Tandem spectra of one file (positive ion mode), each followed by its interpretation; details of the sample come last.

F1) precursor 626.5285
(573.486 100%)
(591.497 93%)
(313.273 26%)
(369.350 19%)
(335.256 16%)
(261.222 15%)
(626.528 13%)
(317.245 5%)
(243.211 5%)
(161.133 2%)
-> C37H72NO6+; most likely C37H68O6 as [M+NH4]+. No structure assigned. Estimated probability 0.96. Eluted at 358 s.
Peaks:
- 243.211: C18H27+
- 261.222: C18H29O+
- 313.273: C19H37O3+
- 573.486: C37H65O4+ loss of 2 H2O + NH3
- 591.497: C37H67O5+ loss of H2O + NH3

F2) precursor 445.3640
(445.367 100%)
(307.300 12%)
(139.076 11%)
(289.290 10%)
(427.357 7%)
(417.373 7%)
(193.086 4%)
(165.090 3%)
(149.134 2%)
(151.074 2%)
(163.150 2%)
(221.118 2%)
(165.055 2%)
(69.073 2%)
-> Ion formula C29H49O3+; adduct and structure open. Estimated probability 0.98. Eluted at 409 s.
Peaks:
- 139.076: C8H11O2+
- 165.055: C9H9O3+
- 193.086: C11H13O3+
- 221.118: C13H17O3+
- 289.290: C21H37+
- 307.300: C21H39O+
- 417.373: C28H49O2+ loss of CO
- 427.357: C29H47O2+ loss of H2O
- 445.367: C29H49O3+ (precursor)

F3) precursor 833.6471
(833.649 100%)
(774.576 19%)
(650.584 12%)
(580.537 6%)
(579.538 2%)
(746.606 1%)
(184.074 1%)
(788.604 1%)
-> [M+Na]+ of SM 42:3;O2, C47H91N2O6P. Estimated probability 0.94. Eluted at 443 s.
Peaks:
- 774.576: C44H82NNaO6P+ loss of C3H9N
- 833.649: C47H91N2NaO6P+ (precursor)

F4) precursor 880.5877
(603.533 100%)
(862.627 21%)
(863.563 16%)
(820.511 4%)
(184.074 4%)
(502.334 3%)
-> PI 36:2, C45H83O13P, [M+NH4]+; phosphatidylinositol by its class-specific fragments. Only the total of carbons and double bonds is known. Eluted at 357 s.
Peaks:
- 863.563: C45H84O13P+ loss of NH3

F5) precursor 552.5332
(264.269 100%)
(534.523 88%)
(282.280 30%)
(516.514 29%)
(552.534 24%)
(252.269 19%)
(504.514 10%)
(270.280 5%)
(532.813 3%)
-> Level 3: Cer 18:1;O2/17:0 | C35H69NO3 | [M+H]+. Eluted at 427 s.
Peaks:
- 252.269: C17H34N+
- 264.269: C18H34N+
- 270.280: C17H36NO+
- 282.280: C18H36NO+
- 504.514: C34H66NO+ loss of CH4O2
- 516.514: C35H66NO+ loss of 2 H2O
- 534.523: C35H68NO2+ loss of H2O
- 552.534: C35H70NO3+ (precursor)

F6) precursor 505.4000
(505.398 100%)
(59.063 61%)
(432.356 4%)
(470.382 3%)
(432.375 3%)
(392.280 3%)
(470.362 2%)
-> Not annotated. Eluted at 333 s.

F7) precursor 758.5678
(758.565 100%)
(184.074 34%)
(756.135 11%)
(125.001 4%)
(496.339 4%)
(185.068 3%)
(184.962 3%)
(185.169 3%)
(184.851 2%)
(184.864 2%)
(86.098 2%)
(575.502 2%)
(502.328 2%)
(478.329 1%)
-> Fragments are those of a phosphatidylcholine. Mass fits PC 34:2, C42H80NO8P, as [M+H]+. Sum composition; the individual chains are not resolved. Eluted at 376 s.
Peaks:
- 125.001: C2H6O4P+
- 184.074: C5H15NO4P+
- 496.339: C24H51NO7P+
- 502.328: C26H49NO6P+
- 575.502: C37H67O4+
- 758.565: C42H81NO8P+ (precursor)

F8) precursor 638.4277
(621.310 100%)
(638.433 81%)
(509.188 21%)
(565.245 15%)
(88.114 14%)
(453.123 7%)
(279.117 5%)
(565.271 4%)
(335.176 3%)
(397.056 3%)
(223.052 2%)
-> No confident match or formula. Eluted at 340 s.

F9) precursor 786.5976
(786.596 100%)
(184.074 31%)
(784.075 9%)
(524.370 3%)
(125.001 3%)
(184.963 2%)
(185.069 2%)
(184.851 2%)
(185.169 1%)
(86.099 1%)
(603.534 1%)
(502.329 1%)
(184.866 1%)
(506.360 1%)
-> Lipid: PC 36:2 (C44H84NO8P, [M+H]+). Only the total of carbons and double bonds is known. Eluted at 414 s.
Peaks:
- 125.001: C2H6O4P+
- 184.074: C5H15NO4P+
- 524.370: C26H55NO7P+
- 786.596: C44H85NO8P+ (precursor)

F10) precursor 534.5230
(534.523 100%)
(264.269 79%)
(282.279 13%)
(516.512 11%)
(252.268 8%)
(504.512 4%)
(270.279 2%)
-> Ion formula C35H68NO2+; adduct and structure open. Likely class: Sphingolipids. Estimated probability 1.00. Eluted at 427 s.
Peaks:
- 252.268: C17H34N+
- 264.269: C18H34N+
- 282.279: C18H36NO+
- 504.512: C34H66NO+ loss of CH2O
- 516.512: C35H66NO+ loss of H2O
- 534.523: C35H68NO2+ (precursor)

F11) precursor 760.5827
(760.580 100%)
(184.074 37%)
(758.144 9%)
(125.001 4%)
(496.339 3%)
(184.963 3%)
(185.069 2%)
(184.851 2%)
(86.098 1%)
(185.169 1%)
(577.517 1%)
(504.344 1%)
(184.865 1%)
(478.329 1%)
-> [M+H]+ of PC 34:1, C42H82NO8P (rule-based lipid annotation). Only the total of carbons and double bonds is known. Eluted at 402 s.
Peaks:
- 125.001: C2H6O4P+
- 184.074: C5H15NO4P+
- 496.339: C24H51NO7P+
- 760.580: C42H83NO8P+ (precursor)

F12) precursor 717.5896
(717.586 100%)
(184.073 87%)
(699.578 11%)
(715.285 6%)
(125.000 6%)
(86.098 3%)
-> sphingomyelin; SM 35:1;O2; C40H81N2O6P; [M+H]+. Eluted at 374 s.
Peaks:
- 125.000: C2H6O4P+
- 184.073: C5H15NO4P+
- 699.578: C40H80N2O5P+ loss of H2O
- 717.586: C40H82N2O6P+ (precursor)

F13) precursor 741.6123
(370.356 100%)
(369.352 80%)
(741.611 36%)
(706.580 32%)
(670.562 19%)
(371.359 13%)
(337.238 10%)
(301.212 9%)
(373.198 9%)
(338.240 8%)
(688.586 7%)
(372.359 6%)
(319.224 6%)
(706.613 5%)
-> Unknown. Eluted at 434 s.

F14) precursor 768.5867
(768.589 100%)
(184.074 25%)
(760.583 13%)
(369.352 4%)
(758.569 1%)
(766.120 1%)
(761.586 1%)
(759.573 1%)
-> Lipid: PC O-36:4 (C44H82NO7P, [M+H]+). Sum composition; the individual chains are not resolved. Eluted at 403 s.
Peaks:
- 184.074: C5H15NO4P+
- 369.352: C27H45+
- 768.589: C44H83NO7P+ (precursor)

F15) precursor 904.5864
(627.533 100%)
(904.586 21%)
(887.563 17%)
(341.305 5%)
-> C47H87NO13P+; most likely C47H83O13P as [M+NH4]+. No structure assigned. Likely class: Glycerophospholipids. Estimated probability 0.99. Eluted at 355 s.
Peaks:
- 341.305: C21H41O3+
- 627.533: C41H71O4+
- 887.563: C47H84O13P+ loss of NH3
- 904.586: C47H87NO13P+ (precursor)

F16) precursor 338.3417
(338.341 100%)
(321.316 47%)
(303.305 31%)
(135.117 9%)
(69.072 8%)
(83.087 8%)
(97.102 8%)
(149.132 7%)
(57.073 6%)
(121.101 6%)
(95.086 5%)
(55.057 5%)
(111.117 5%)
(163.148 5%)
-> C22H43NO, seen as [M+H]+: FA 22:1 amide. Double-bond position and branching are not determined. Eluted at 271 s.
Peaks:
- 83.087: C6H11+
- 95.086: C7H11+
- 97.102: C7H13+
- 111.117: C8H15+
- 121.101: C9H13+
- 135.117: C10H15+
- 149.132: C11H17+
- 163.148: C12H19+
- 303.305: C22H39+ loss of H2O + NH3
- 321.316: C22H41O+ loss of NH3
- 338.341: C22H44NO+ (precursor)

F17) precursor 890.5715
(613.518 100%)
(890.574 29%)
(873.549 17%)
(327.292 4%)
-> C46H85NO13P+; most likely C46H81O13P as [M+NH4]+. No structure assigned. Likely class: Glycerophospholipids. Estimated probability 0.99. Eluted at 337 s.
Peaks:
- 613.518: C40H69O4+
- 873.549: C46H82O13P+ loss of NH3
- 890.574: C46H85NO13P+ (precursor)

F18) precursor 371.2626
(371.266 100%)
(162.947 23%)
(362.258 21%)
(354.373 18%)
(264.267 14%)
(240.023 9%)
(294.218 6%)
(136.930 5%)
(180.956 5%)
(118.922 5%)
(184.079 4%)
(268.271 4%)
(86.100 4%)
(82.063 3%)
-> Unassigned. Eluted at 353 s.

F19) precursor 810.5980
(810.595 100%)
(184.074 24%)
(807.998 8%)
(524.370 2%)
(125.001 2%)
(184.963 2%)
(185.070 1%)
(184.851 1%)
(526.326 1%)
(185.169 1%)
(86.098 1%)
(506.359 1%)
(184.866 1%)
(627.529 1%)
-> [M+H]+ of PC 38:4, C46H84NO8P (rule-based lipid annotation). Only the total of carbons and double bonds is known. Eluted at 412 s.
Peaks:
- 125.001: C2H6O4P+
- 184.074: C5H15NO4P+
- 524.370: C26H55NO7P+
- 810.595: C46H85NO8P+ (precursor)

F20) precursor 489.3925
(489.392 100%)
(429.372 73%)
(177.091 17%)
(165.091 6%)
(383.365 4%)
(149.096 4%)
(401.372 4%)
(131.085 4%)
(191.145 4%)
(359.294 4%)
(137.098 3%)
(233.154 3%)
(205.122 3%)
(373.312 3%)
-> Ion formula C31H53O4+; adduct and structure open. Estimated probability 0.98. Eluted at 345 s.
Peaks:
- 131.085: C10H11+
- 137.098: C9H13O+
- 149.096: C10H13O+
- 165.091: C10H13O2+
- 177.091: C11H13O2+
- 191.145: C13H19O+
- 233.154: C15H21O2+
- 359.294: C24H39O2+
- 429.372: C29H49O2+ loss of C2H4O2
- 489.392: C31H53O4+ (precursor)

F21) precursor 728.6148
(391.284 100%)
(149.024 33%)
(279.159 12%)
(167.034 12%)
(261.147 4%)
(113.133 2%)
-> Unassigned. Eluted at 275 s.

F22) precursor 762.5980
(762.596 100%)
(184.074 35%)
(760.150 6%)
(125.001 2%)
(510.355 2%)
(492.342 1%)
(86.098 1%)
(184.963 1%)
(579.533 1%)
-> Fragments are those of a phosphatidylcholine. Mass fits PC 34:0, C42H84NO8P, as [M+H]+. Eluted at 432 s.
Peaks:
- 125.001: C2H6O4P+
- 184.074: C5H15NO4P+
- 510.355: C25H53NO7P+
- 762.596: C42H85NO8P+ (precursor)

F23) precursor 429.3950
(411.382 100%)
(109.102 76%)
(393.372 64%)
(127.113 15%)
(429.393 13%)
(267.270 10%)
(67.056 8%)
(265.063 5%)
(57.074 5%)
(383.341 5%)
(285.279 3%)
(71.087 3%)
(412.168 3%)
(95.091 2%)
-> C26H53O4+; most likely C26H52O4 as [M+H]+. No structure assigned. Likely class: Fatty Acyls. Estimated probability 0.99. Eluted at 276 s.
Peaks:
- 109.102: C8H13+
- 127.113: C8H15O+
- 267.270: C18H35O+
- 393.372: C26H49O2+ loss of 2 H2O
- 411.382: C26H51O3+ loss of H2O
- 429.393: C26H53O4+ (precursor)

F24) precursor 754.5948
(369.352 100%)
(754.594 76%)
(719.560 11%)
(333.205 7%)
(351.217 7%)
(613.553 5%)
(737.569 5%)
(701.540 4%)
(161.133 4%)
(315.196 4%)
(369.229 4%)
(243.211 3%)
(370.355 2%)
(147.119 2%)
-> C47H80NO6+; most likely C47H76O6 as [M+NH4]+. No structure assigned. Likely class: Steroids and steroid derivatives. Estimated probability 1.00. Eluted at 430 s.
Peaks:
- 333.205: C20H29O4+
- 351.217: C20H31O5+
- 369.352: C27H45+
- 613.553: C41H73O3+
- 719.560: C47H75O5+ loss of H2O + NH3
- 737.569: C47H77O6+ loss of NH3
- 754.594: C47H80NO6+ (precursor)
Ranked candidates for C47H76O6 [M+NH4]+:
- CCCCCC(C=CC1C2CC(OO2)C1CC=CCCCC(=O)OC1CCC2(C)C(=CCC3C2CCC2(C)C(C(C)CCCC(C)C)CCC32)C1)OO 0.09
- CCCCCC(O)C=CC1C(=O)CC(O)C1CC(=O)CCCCC(=O)OC1CCC2(C)C(=CCC3C2CCC2(C)C(C(C)CCCC(C)C)CCC32)C1 (in silico) 0.08
- CCCCCC=CCC(C=CC1C2CC(OO2)C1CCCC(=O)OC1CCC2(C)C(=CCC3C2CCC2(C)C(C(C)CCCC(C)C)CCC32)C1)OO 0.06
- CCCCCC=CC=CC1CC(C(CC=CCCCC(=O)OC2CCC3(C)C(=CCC4C3CCC3(C)C(C(C)CCCC(C)C)CCC43)C2)OO)OO1 0.04
- something else 0.73

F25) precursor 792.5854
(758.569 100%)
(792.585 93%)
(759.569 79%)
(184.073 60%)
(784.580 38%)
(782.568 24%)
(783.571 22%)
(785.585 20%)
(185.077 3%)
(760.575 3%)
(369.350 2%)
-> Level 3: PC O-38:6 | C46H82NO7P | [M+H]+. Sum composition; the individual chains are not resolved. Eluted at 382 s.
Peaks:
- 184.073: C5H15NO4P+
- 758.569: C46H79O6P+•
- 792.585: C46H83NO7P+ (precursor)

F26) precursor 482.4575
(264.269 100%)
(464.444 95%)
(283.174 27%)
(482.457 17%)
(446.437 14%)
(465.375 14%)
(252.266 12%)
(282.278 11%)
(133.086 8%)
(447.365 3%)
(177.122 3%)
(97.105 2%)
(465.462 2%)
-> Lipid: Cer 18:1;O2/12:0 (C30H59NO3, [M+H]+). Eluted at 333 s.
Peaks:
- 264.269: C18H34N+
- 282.278: C18H36NO+
- 446.437: C30H56NO+ loss of 2 H2O
- 464.444: C30H58NO2+ loss of H2O
- 482.457: C30H60NO3+ (precursor)

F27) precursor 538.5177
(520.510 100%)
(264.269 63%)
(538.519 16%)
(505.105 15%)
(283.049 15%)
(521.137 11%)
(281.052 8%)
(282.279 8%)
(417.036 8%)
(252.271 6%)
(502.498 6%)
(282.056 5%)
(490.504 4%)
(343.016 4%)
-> Level 3: Cer 18:1;O2/16:0 | C34H67NO3 | [M+H]+. Double-bond positions are not determined. Eluted at 414 s.
Peaks:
- 252.271: C17H34N+
- 264.269: C18H34N+
- 282.279: C18H36NO+
- 502.498: C34H64NO+ loss of 2 H2O
- 520.510: C34H66NO2+ loss of H2O
- 538.519: C34H68NO3+ (precursor)

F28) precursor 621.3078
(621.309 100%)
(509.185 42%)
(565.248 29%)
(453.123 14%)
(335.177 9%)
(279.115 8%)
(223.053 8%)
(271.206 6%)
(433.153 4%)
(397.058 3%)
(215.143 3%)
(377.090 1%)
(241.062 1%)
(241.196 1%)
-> C33H51O7P2+; most likely C33H50O7P2 as [M+H]+. No structure assigned. Likely class: Benzene and substituted derivatives. Estimated probability 0.94. Eluted at 292 s.
Peaks:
- 215.143: C15H19O+
- 223.053: C11H12O3P+
- 271.206: C19H27O+
- 279.115: C15H20O3P+
- 397.058: C17H19O7P2+
- 433.153: C19H31O7P2+
- 453.123: C21H27O7P2+
- 509.185: C25H35O7P2+
- 565.248: C29H43O7P2+ loss of C4H8
- 621.309: C33H51O7P2+ (precursor)
Ranked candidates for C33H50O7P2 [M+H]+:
- CC(C)(C)c1ccc(OP2OCC3(CO2)COP(=O)(Oc2ccc(C(C)(C)C)cc2C(C)(C)C)OC3)c(C(C)(C)C)c1 0.30
- CC(C)(C)c1ccc(OP2(=O)OCC3(CO2)COP(=O)(c2ccc(C(C)(C)C)cc2C(C)(C)C)OC3)c(C(C)(C)C)c1 (in silico) 0.04
- something else 0.66

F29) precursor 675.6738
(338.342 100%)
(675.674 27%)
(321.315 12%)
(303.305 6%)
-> Ion formula C44H87N2O2+; adduct and structure open. Likely class: Fatty Acyls. Estimated probability 0.98. Eluted at 270 s.
Peaks:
- 303.305: C22H39+
- 321.315: C22H41O+
- 338.342: C22H44NO+
- 675.674: C44H87N2O2+ (precursor)

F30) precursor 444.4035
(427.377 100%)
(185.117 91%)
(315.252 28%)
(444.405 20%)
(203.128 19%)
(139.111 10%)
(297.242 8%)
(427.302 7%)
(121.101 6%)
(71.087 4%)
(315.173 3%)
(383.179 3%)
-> Ion formula C26H54NO4+; adduct and structure open. Likely class: Fatty Acyls. Estimated probability 1.00. Eluted at 336 s.
Peaks:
- 121.101: C9H13+
- 185.117: C10H17O3+
- 203.128: C10H19O4+
- 315.252: C18H35O4+
- 427.377: C26H51O4+ loss of NH3
- 444.405: C26H54NO4+ (precursor)

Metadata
Organism or sample type: Rattus norvegicus
Material: plasma
Feeding state: Fast
Treatment: ad libitum feeding
Time: 52 weeks of diet
Genotype: high capacity runner
Method: reversed phase LC-QTOF
Project: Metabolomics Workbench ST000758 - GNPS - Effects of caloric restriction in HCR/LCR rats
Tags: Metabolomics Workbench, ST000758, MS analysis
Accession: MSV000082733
